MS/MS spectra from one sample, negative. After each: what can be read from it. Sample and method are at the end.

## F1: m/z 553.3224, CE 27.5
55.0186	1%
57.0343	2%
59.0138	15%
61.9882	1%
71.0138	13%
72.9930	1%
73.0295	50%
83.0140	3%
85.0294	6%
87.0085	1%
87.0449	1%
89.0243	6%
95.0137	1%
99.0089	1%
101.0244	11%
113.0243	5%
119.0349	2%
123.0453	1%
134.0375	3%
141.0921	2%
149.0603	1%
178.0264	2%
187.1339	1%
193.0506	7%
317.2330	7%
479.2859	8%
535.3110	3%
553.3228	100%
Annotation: The ion is C26H49O12-.
Peak assignments: 553.3228: C26H49O12- precursor; 479.2859: C23H43O10- (loss of C3H6O2); 317.2330: C17H33O5-; 193.0506: C10H9O4-; 119.0349: C4H7O4-; 113.0243: C5H5O3-; 101.0244: C4H5O3-; 89.0243: C3H5O3-; 85.0294: C4H5O2-; 83.0140: C4H3O2-; 73.0295: C3H5O2-; 71.0138: C3H3O2-; 59.0138: C2H3O2-

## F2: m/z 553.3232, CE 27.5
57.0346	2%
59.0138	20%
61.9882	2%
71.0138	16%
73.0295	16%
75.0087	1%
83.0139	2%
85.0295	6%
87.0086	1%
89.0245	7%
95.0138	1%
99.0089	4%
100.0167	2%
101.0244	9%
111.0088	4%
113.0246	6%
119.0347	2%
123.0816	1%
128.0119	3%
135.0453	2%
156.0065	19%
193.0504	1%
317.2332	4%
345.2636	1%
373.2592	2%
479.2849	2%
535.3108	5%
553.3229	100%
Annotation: Ion C26H49O12-, likely [M-H]- of C26H50O12; structure open.
Peak assignments: 553.3229: C26H49O12- precursor; 373.2592: C20H37O6-; 317.2332: C17H33O5-; 193.0504: C10H9O4-; 156.0065: C6H4O5-•; 135.0453: C8H7O2-; 128.0119: C5H4O4-•; 123.0816: C8H11O-; 119.0347: C4H7O4-; 113.0246: C5H5O3-; 111.0088: C5H3O3-; 101.0244: C4H5O3-; 99.0089: C4H3O3-; 95.0138: C5H3O2-; 89.0245: C3H5O3-; 87.0086: C3H3O3-; 85.0295: C4H5O2-; 83.0139: C4H3O2-; 75.0087: C2H3O3-; 73.0295: C3H5O2-; 71.0138: C3H3O2-; 59.0138: C2H3O2-; 57.0346: C3H5O-

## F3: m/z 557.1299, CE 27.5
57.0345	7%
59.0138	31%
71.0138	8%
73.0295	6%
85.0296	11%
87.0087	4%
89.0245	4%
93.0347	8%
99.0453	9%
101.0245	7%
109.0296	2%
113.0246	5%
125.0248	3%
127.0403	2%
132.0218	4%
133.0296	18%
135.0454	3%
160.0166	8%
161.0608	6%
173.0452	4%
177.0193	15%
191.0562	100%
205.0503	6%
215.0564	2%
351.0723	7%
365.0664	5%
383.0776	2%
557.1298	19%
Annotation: Ion formula probably C27H25O13-.
Peak assignments: 557.1298: C27H25O13- precursor; 365.0664: C20H13O7-; 351.0723: C16H15O9-; 205.0503: C11H9O4-; 191.0562: C7H11O6-; 177.0193: C9H5O4-; 173.0452: C7H9O5-; 161.0608: C10H9O2-; 133.0296: C8H5O2-; 113.0246: C5H5O3-; 101.0245: C4H5O3-; 99.0453: C5H7O2-; 93.0347: C6H5O-; 85.0296: C4H5O2-; 73.0295: C3H5O2-; 71.0138: C3H3O2-; 59.0138: C2H3O2-; 57.0345: C3H5O-

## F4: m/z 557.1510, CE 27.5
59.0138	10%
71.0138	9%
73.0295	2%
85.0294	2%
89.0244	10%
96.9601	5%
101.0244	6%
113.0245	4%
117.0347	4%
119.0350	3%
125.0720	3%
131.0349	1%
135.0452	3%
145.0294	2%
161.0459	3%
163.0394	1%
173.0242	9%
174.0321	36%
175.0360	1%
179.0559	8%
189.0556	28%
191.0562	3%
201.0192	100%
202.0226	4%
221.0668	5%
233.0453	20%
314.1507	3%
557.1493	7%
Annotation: Ion formula probably C24H29O15-.
Peak assignments: 557.1493: C24H29O15- precursor; 233.0453: C12H9O5-; 221.0668: C8H13O7-; 189.0556: C11H9O3-; 179.0559: C6H11O6-; 174.0321: C10H6O3-•; 117.0347: C8H5O-; 113.0245: C5H5O3-; 101.0244: C4H5O3-; 89.0244: C3H5O3-; 71.0138: C3H3O2-; 59.0138: C2H3O2-

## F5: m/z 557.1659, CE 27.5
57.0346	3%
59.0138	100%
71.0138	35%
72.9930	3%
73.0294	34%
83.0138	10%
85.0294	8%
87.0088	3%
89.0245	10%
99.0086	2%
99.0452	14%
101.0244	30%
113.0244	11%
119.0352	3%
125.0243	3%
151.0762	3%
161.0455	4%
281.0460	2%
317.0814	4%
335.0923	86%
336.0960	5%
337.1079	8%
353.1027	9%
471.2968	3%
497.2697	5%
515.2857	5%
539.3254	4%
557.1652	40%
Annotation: Ion C28H29O12-, likely [M-H]- of C28H30O12; structure open.
Peak assignments: 557.1652: C28H29O12- precursor; 353.1027: C20H17O6-; 337.1079: C20H17O5-; 335.0923: C20H15O5-; 161.0455: C6H9O5-; 113.0244: C5H5O3-; 101.0244: C4H5O3-; 99.0452: C5H7O2-; 89.0245: C3H5O3-; 85.0294: C4H5O2-; 83.0138: C4H3O2-; 73.0294: C3H5O2-; 71.0138: C3H3O2-; 59.0138: C2H3O2-

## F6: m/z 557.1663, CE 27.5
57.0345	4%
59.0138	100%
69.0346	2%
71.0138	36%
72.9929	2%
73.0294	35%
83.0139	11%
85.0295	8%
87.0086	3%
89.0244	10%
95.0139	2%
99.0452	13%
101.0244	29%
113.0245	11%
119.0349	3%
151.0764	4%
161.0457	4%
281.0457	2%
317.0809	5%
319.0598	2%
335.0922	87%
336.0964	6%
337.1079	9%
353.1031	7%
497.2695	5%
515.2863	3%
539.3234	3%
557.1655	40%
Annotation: Ion C28H29O12-, likely [M-H]- of C28H30O12; structure open.
Peak assignments: 557.1655: C28H29O12- precursor; 353.1031: C20H17O6-; 337.1079: C20H17O5-; 335.0922: C20H15O5-; 161.0457: C6H9O5-; 113.0245: C5H5O3-; 101.0244: C4H5O3-; 99.0452: C5H7O2-; 89.0244: C3H5O3-; 85.0295: C4H5O2-; 83.0139: C4H3O2-; 73.0294: C3H5O2-; 71.0138: C3H3O2-; 59.0138: C2H3O2-; 57.0345: C3H5O-

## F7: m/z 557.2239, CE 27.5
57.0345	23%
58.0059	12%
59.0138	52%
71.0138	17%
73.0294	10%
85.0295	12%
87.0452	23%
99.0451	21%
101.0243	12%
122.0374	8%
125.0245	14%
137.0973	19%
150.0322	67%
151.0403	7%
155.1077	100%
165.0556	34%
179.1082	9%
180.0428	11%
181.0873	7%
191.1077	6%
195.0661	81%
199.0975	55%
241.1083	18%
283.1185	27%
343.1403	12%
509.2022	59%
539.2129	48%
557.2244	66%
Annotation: The ion is C26H37O13-.
Peak assignments: 557.2244: C26H37O13- precursor; 539.2129: C26H35O12- (loss of H2O); 509.2022: C25H33O11- (loss of CH4O2); 343.1403: C16H23O8-; 283.1185: C14H19O6-; 241.1083: C12H17O5-; 199.0975: C10H15O4-; 195.0661: C10H11O4-; 191.1077: C12H15O2-; 181.0873: C10H13O3-; 180.0428: C9H8O4-•; 179.1082: C11H15O2-; 165.0556: C9H9O3-; 155.1077: C9H15O2-; 151.0403: C8H7O3-; 150.0322: C8H6O3-•; 137.0973: C9H13O-; 125.0245: C6H5O3-; 101.0243: C4H5O3-; 99.0451: C5H7O2-; 87.0452: C4H7O2-; 85.0295: C4H5O2-; 73.0294: C3H5O2-; 71.0138: C3H3O2-; 59.0138: C2H3O2-; 57.0345: C3H5O-

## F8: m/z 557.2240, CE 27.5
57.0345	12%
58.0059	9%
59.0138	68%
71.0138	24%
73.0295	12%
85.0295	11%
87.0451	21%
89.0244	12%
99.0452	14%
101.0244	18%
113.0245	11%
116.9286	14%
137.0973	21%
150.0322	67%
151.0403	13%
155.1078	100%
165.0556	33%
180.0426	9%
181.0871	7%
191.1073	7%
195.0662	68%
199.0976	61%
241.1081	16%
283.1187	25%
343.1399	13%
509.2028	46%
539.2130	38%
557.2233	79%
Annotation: Ion C26H37O13-, likely [M-H]- of C26H38O13; structure open.
Peak assignments: 557.2233: C26H37O13- precursor; 539.2130: C26H35O12- (loss of H2O); 509.2028: C25H33O11- (loss of CH4O2); 343.1399: C16H23O8-; 283.1187: C14H19O6-; 241.1081: C12H17O5-; 199.0976: C10H15O4-; 195.0662: C10H11O4-; 191.1073: C12H15O2-; 181.0871: C10H13O3-; 165.0556: C9H9O3-; 155.1078: C9H15O2-; 151.0403: C8H7O3-; 150.0322: C8H6O3-•; 137.0973: C9H13O-; 113.0245: C5H5O3-; 101.0244: C4H5O3-; 99.0452: C5H7O2-; 89.0244: C3H5O3-; 87.0451: C4H7O2-; 85.0295: C4H5O2-; 73.0295: C3H5O2-; 71.0138: C3H3O2-; 59.0138: C2H3O2-; 57.0345: C3H5O-

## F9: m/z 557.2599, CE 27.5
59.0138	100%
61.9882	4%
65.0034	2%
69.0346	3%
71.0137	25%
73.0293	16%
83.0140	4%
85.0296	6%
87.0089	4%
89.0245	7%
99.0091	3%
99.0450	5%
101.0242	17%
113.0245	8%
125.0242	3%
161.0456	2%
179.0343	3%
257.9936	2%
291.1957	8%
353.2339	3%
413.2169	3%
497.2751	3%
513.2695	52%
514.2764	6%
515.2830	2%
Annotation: Ion C27H41O12-, likely [M-H]- of C27H42O12; structure open. Likely class: Fatty Acyls.
Peak assignments: 113.0245: C5H5O3-; 101.0242: C4H5O3-; 99.0450: C5H7O2-; 89.0245: C3H5O3-; 87.0089: C3H3O3-; 85.0296: C4H5O2-; 83.0140: C4H3O2-; 73.0293: C3H5O2-; 71.0137: C3H3O2-; 59.0138: C2H3O2-

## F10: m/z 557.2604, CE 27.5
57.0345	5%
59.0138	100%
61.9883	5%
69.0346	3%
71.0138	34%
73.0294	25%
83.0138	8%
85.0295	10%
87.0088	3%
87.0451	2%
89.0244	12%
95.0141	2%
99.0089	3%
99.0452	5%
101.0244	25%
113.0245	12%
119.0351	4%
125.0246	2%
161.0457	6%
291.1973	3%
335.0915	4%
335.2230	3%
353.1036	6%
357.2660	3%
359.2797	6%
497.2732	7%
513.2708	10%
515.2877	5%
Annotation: Ion C27H41O12-, likely [M-H]- of C27H42O12; structure open.
Peak assignments: 513.2708: C26H41O10- (loss of CO2); 161.0457: C6H9O5-; 119.0351: C4H7O4-; 113.0245: C5H5O3-; 101.0244: C4H5O3-; 99.0452: C5H7O2-; 89.0244: C3H5O3-; 85.0295: C4H5O2-; 83.0138: C4H3O2-; 73.0294: C3H5O2-; 71.0138: C3H3O2-; 59.0138: C2H3O2-; 57.0345: C3H5O-

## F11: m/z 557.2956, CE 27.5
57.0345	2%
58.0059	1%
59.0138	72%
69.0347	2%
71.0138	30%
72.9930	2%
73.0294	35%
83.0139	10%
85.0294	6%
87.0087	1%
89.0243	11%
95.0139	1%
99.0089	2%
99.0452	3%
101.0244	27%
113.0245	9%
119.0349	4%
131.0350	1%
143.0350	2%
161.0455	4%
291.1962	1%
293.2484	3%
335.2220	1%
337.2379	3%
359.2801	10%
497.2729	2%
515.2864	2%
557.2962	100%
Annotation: Ion C28H45O11-, likely [M-H]- of C28H46O11; structure open.
Peak assignments: 557.2962: C28H45O11- precursor; 359.2801: C20H39O5-; 293.2484: C19H33O2-; 161.0455: C6H9O5-; 119.0349: C4H7O4-; 113.0245: C5H5O3-; 101.0244: C4H5O3-; 89.0243: C3H5O3-; 85.0294: C4H5O2-; 83.0139: C4H3O2-; 73.0294: C3H5O2-; 71.0138: C3H3O2-; 59.0138: C2H3O2-

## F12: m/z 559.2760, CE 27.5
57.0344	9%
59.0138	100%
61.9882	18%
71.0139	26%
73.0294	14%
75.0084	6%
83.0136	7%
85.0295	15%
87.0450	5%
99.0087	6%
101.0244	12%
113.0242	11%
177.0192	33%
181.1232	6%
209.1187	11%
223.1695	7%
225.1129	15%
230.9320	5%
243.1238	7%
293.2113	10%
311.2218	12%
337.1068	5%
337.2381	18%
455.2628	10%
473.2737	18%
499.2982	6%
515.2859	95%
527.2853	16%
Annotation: The ion is C27H43O12-.
Peak assignments: 515.2859: C26H43O10- (loss of CO2); 337.2381: C20H33O4-; 243.1238: C12H19O5-; 225.1129: C12H17O4-; 209.1187: C12H17O3-; 181.1232: C11H17O2-; 177.0192: C9H5O4-; 113.0242: C5H5O3-; 101.0244: C4H5O3-; 99.0087: C4H3O3-; 87.0450: C4H7O2-; 85.0295: C4H5O2-; 83.0136: C4H3O2-; 75.0084: C2H3O3-; 73.0294: C3H5O2-; 71.0139: C3H3O2-; 59.0138: C2H3O2-; 57.0344: C3H5O-

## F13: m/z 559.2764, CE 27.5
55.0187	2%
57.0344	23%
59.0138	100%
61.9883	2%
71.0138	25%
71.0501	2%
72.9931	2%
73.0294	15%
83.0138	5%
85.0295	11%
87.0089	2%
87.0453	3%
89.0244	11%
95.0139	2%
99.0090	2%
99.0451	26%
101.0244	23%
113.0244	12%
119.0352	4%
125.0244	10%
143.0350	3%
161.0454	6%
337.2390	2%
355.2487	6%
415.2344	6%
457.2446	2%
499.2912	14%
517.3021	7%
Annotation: The ion is C27H43O12-.
Peak assignments: 415.2344: C21H35O8-; 355.2487: C20H35O5-; 161.0454: C6H9O5-; 125.0244: C6H5O3-; 113.0244: C5H5O3-; 101.0244: C4H5O3-; 99.0451: C5H7O2-; 89.0244: C3H5O3-; 85.0295: C4H5O2-; 83.0138: C4H3O2-; 73.0294: C3H5O2-; 71.0138: C3H3O2-; 59.0138: C2H3O2-; 57.0344: C3H5O-

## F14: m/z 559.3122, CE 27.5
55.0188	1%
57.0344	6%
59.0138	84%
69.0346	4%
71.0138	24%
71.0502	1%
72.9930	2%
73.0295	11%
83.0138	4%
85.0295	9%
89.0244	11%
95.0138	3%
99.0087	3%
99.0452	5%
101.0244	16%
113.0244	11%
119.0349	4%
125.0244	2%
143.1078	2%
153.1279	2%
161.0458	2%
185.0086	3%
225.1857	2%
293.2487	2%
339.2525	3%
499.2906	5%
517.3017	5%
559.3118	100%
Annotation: Ion formula probably C28H47O11-.
Peak assignments: 559.3118: C28H47O11- precursor; 517.3017: C26H45O10- (loss of C2H2O); 499.2906: C26H43O9- (loss of C2H4O2); 119.0349: C4H7O4-; 113.0244: C5H5O3-; 101.0244: C4H5O3-; 99.0452: C5H7O2-; 89.0244: C3H5O3-; 85.0295: C4H5O2-; 83.0138: C4H3O2-; 73.0295: C3H5O2-; 71.0138: C3H3O2-; 69.0346: C4H5O-; 59.0138: C2H3O2-; 57.0344: C3H5O-

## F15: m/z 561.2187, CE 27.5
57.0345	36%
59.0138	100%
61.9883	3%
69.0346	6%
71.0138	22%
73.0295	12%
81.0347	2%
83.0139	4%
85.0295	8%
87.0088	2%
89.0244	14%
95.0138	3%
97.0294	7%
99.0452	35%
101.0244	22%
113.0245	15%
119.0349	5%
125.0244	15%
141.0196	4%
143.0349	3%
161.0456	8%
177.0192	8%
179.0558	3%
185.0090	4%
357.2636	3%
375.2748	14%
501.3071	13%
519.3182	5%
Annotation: The ion is C25H37O14-.
Peak assignments: 185.0090: C7H5O6-; 177.0192: C9H5O4-; 161.0456: C6H9O5-; 141.0196: C6H5O4-; 125.0244: C6H5O3-; 119.0349: C4H7O4-; 113.0245: C5H5O3-; 101.0244: C4H5O3-; 99.0452: C5H7O2-; 97.0294: C5H5O2-; 89.0244: C3H5O3-; 85.0295: C4H5O2-; 83.0139: C4H3O2-; 73.0295: C3H5O2-; 71.0138: C3H3O2-; 69.0346: C4H5O-; 59.0138: C2H3O2-; 57.0345: C3H5O-

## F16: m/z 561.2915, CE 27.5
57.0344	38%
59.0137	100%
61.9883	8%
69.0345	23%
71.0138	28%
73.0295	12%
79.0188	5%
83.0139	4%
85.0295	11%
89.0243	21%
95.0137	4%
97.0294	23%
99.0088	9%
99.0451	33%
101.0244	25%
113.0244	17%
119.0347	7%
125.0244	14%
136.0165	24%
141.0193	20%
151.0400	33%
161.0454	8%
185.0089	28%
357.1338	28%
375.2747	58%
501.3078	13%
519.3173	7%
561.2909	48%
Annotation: Ion formula probably C27H45O12-.
Peak assignments: 561.2909: C27H45O12- precursor; 375.2747: C20H39O6-; 185.0089: C7H5O6-; 161.0454: C6H9O5-; 151.0400: C8H7O3-; 141.0193: C6H5O4-; 136.0165: C7H4O3-•; 125.0244: C6H5O3-; 119.0347: C4H7O4-; 113.0244: C5H5O3-; 101.0244: C4H5O3-; 99.0451: C5H7O2-; 99.0088: C4H3O3-; 97.0294: C5H5O2-; 95.0137: C5H3O2-; 89.0243: C3H5O3-; 85.0295: C4H5O2-; 79.0188: C5H3O-; 73.0295: C3H5O2-; 71.0138: C3H3O2-; 69.0345: C4H5O-; 59.0137: C2H3O2-; 57.0344: C3H5O-

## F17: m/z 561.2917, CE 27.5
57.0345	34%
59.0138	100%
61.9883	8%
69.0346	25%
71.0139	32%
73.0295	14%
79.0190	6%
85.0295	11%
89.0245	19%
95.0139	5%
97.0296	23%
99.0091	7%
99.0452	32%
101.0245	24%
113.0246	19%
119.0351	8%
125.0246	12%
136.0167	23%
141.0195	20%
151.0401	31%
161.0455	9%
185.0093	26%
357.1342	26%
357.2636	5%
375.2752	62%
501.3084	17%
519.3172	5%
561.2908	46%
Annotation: Ion formula probably C27H45O12-.
Peak assignments: 561.2908: C27H45O12- precursor; 375.2752: C20H39O6-; 185.0093: C7H5O6-; 161.0455: C6H9O5-; 151.0401: C8H7O3-; 141.0195: C6H5O4-; 136.0167: C7H4O3-•; 125.0246: C6H5O3-; 119.0351: C4H7O4-; 113.0246: C5H5O3-; 101.0245: C4H5O3-; 99.0452: C5H7O2-; 99.0091: C4H3O3-; 97.0296: C5H5O2-; 95.0139: C5H3O2-; 89.0245: C3H5O3-; 85.0295: C4H5O2-; 79.0190: C5H3O-; 73.0295: C3H5O2-; 71.0139: C3H3O2-; 69.0346: C4H5O-; 59.0138: C2H3O2-; 57.0345: C3H5O-

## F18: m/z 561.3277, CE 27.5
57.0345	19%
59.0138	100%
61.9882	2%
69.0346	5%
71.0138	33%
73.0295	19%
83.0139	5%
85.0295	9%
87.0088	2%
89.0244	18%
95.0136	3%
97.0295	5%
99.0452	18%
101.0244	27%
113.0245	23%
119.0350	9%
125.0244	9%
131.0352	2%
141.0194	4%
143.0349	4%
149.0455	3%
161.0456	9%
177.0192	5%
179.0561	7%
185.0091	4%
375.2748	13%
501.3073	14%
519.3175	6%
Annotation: The ion is C28H49O11-.
Peak assignments: 519.3175: C26H47O10- (loss of C2H2O); 501.3073: C26H45O9- (loss of C2H4O2); 375.2748: C20H39O6-; 185.0091: C7H5O6-; 179.0561: C6H11O6-; 177.0192: C9H5O4-; 161.0456: C6H9O5-; 141.0194: C6H5O4-; 125.0244: C6H5O3-; 119.0350: C4H7O4-; 113.0245: C5H5O3-; 101.0244: C4H5O3-; 99.0452: C5H7O2-; 97.0295: C5H5O2-; 89.0244: C3H5O3-; 85.0295: C4H5O2-; 83.0139: C4H3O2-; 73.0295: C3H5O2-; 71.0138: C3H3O2-; 69.0346: C4H5O-; 59.0138: C2H3O2-; 57.0345: C3H5O-

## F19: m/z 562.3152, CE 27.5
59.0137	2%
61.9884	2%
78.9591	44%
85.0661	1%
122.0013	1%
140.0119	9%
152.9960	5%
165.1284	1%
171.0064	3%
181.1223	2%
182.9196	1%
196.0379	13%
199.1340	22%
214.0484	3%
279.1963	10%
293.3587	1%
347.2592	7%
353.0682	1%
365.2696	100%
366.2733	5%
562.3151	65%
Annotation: Ion C27H49NO9P-, likely [M-H]- of C27H50NO9P; structure open. Likely class: Glycerophospholipids.
Peak assignments: 562.3151: C27H49NO9P- precursor; 365.2696: C22H37O4-; 347.2592: C22H35O3-; 279.1963: C17H27O3-; 199.1340: C11H19O3-; 196.0379: C5H11NO5P-; 152.9960: C3H6O5P-; 140.0119: C2H7NO4P-; 78.9591: O3P-

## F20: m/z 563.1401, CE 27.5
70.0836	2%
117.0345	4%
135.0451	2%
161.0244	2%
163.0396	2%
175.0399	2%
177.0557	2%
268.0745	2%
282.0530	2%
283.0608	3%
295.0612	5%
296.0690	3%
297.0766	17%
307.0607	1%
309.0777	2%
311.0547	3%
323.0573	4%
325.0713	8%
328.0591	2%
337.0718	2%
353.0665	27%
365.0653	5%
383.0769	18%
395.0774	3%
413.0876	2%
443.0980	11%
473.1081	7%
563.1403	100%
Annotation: O=c1cc(-c2ccc(O)cc2)oc2c(C3OC(CO)C(O)C(O)C3O)c(O)c(C3OC(CO)C(O)C3O)c(O)c12 or a close isomer (C26H28O14, [M-H]-).
Peak assignments: 563.1403: C26H27O14- precursor; 443.0980: C22H19O10-; 413.0876: C21H17O9-; 395.0774: C21H15O8-; 383.0769: C20H15O8-; 353.0665: C19H13O7-; 337.0718: C19H13O6-; 325.0713: C18H13O6-; 323.0573: C18H11O6-; 309.0777: C18H13O5-; 297.0766: C17H13O5-; 295.0612: C17H11O5-; 283.0608: C16H11O5-; 177.0557: C10H9O3-; 175.0399: C10H7O3-; 163.0396: C9H7O3-; 161.0244: C9H5O3-; 135.0451: C8H7O2-; 117.0345: C8H5O-
Candidates for C26H28O14 [M-H]-, with the chance of each: 0.14 Schaftoside, O=c1cc(-c2ccc(O)cc2)oc2c(C3OCC(O)C(O)C3O)c(O)c(C3OC(CO)C(O)C(O)C3O)c(O)c12; 0.11 Isoschaftoside, O=c1cc(-c2ccc(O)cc2)oc2c(C3OC(CO)C(O)C(O)C3O)c(O)c(C3OCC(O)C(O)C3O)c(O)c12; 0.05 Apigenin 6-C-glucoside 8-C-arabinoside, O=c1cc(-c2ccc(O)cc2)oc2c(C3OC(CO)C(O)C3O)c(O)c(C3OC(CO)C(O)C(O)C3O)c(O)c12; 0.03 O=c1cc(-c2ccc(O)cc2)oc2c(C3OC(CO)C(O)C(O)C3O)c(O)c(C3OC(CO)C(O)C3O)c(O)c12; 0.67 not listed

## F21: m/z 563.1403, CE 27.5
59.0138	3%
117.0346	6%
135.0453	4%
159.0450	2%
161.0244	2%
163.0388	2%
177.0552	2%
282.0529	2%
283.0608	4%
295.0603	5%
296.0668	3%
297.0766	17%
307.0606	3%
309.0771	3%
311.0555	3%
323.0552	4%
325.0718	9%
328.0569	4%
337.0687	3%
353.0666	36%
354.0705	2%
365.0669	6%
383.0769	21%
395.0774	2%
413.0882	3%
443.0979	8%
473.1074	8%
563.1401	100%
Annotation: O=c1cc(-c2ccc(O)cc2)oc2c(C3OC(CO)C(O)C(O)C3O)c(O)c(C3OC(CO)C(O)C3O)c(O)c12 or a close isomer (C26H28O14, [M-H]-).
Peak assignments: 563.1401: C26H27O14- precursor; 443.0979: C22H19O10-; 413.0882: C21H17O9-; 395.0774: C21H15O8-; 383.0769: C20H15O8-; 365.0669: C20H13O7-; 353.0666: C19H13O7-; 325.0718: C18H13O6-; 309.0771: C18H13O5-; 297.0766: C17H13O5-; 283.0608: C16H11O5-; 177.0552: C10H9O3-; 161.0244: C9H5O3-; 159.0450: C10H7O2-; 135.0453: C8H7O2-; 117.0346: C8H5O-; 59.0138: C2H3O2-
Candidates for C26H28O14 [M-H]-, with the chance of each: 0.14 Schaftoside, O=c1cc(-c2ccc(O)cc2)oc2c(C3OCC(O)C(O)C3O)c(O)c(C3OC(CO)C(O)C(O)C3O)c(O)c12; 0.11 Isoschaftoside, O=c1cc(-c2ccc(O)cc2)oc2c(C3OC(CO)C(O)C(O)C3O)c(O)c(C3OCC(O)C(O)C3O)c(O)c12; 0.05 Apigenin 6-C-glucoside 8-C-arabinoside, O=c1cc(-c2ccc(O)cc2)oc2c(C3OC(CO)C(O)C3O)c(O)c(C3OC(CO)C(O)C(O)C3O)c(O)c12; 0.03 O=c1cc(-c2ccc(O)cc2)oc2c(C3OC(CO)C(O)C(O)C3O)c(O)c(C3OC(CO)C(O)C3O)c(O)c12; 0.67 not listed

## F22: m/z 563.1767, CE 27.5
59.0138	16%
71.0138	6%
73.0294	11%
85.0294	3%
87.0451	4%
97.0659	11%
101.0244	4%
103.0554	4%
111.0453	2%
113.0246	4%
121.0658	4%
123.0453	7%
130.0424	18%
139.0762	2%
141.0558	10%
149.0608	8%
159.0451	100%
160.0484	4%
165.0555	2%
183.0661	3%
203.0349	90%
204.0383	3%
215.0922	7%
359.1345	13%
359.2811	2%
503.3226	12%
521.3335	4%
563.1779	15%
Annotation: Ion C27H31O13-, likely [M-H]- of C27H32O13; structure open.
Peak assignments: 563.1779: C27H31O13- precursor; 359.1345: C16H23O9-; 215.0922: C10H15O5-; 203.0349: C11H7O4-; 159.0451: C10H7O2-; 149.0608: C9H9O2-; 141.0558: C7H9O3-; 130.0424: C9H6O-•; 123.0453: C7H7O2-; 121.0658: C8H9O-; 101.0244: C4H5O3-; 97.0659: C6H9O-; 73.0294: C3H5O2-; 71.0138: C3H3O2-; 59.0138: C2H3O2-

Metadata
Source given for the study: Ficus carica
Mass spectrometer: Q Exactive
Title: Reference metabolome of Ficus carica, several tissues, redundant spectra removed
